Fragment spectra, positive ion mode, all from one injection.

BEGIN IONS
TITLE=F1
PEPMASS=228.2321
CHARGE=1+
85.1013 100 C6H13+
86.1101 7
97.1006 6 C7H13+
99.1169 57 C7H15+
113.1313 43 C8H17+
114.0559 3
114.1376 3
115.0184 4
127.1496 26
146.9615 5
161.9780 4
169.1927 25
170.2028 9
175.1117 3
186.9590 4
210.1697 3
228.2347 5 precursor
END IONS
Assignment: Ion formula C14H30NO+; adduct and structure open. Elutes at 391 s.

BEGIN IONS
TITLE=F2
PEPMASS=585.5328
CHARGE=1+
86.1059 9
123.0034 7
132.0473 7
161.8810 10
163.1128 7
233.1876 12 C14H26NaO+
295.1934 15
302.1378 7
304.2616 100
305.2665 16
310.1960 7
331.0194 10
368.1844 6
494.3108 7
505.4715 6
519.2313 6
577.3649 6
582.2768 7
END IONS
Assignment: Ion formula C36H70N2NaO2+; adduct and structure open. This ion alone may not settle the call. Elutes at 434 s.

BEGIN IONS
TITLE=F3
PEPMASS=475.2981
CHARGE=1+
171.0807 3
251.0480 60
252.0488 9
307.1085 83 C16H20O4P+
307.1963 2
308.1120 14
363.1718 100 C20H28O4P+
364.1740 18
365.1775 3
419.2331 90 C24H36O4P+
420.2370 27
421.2415 6
460.2551 3
475.2962 70 precursor
END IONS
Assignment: Ion C28H44O4P+, likely [M+H]+ of C28H43O4P; structure open. Class: Organic phosphoric acids and derivatives. Elutes at 455 s.
Candidates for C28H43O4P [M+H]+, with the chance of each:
- bis(2,4-ditert-butylphenyl) hydrogen phosphate, CC(C)(C)c1ccc(OP(=O)(O)Oc2ccc(C(C)(C)C)cc2C(C)(C)C)c(C(C)(C)C)c1 (0.48)
- not listed (0.52)

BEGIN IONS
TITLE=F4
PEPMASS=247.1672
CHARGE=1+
124.0880 100
148.0904 5
165.1103 3
166.1152 3
189.1131 3 C9H17O4+
203.0970 4
206.1415 11
207.1276 2
215.0772 2
247.1693 52
END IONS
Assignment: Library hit: O=C(O)CCC(NC1CCCCC1)C(=O)O; C11H19NO4; [M+NH4]+. Alternative with the same formula: CC(=O)OCC(NC1CCCCC1)C(=O)O. Elutes at 597 s.

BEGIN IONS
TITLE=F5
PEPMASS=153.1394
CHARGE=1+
96.0822 7
111.0698 7
111.0922 12 C6H11N2+
113.1070 7 C6H13N2+
137.1006 4
153.1392 100 precursor
END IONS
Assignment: Ion formula C9H17N2+; adduct and structure open. Elutes at 597 s.

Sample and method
Organism: Homo sapiens
MS platform: maXis
Dentition stage: Mixed
Extract: methanol-water (4:1)
Method: C18 reverse phase, ESI positive, maXis
Material: saliva
Clinical group: healthy, caries free
Title: Children Saliva
MassIVE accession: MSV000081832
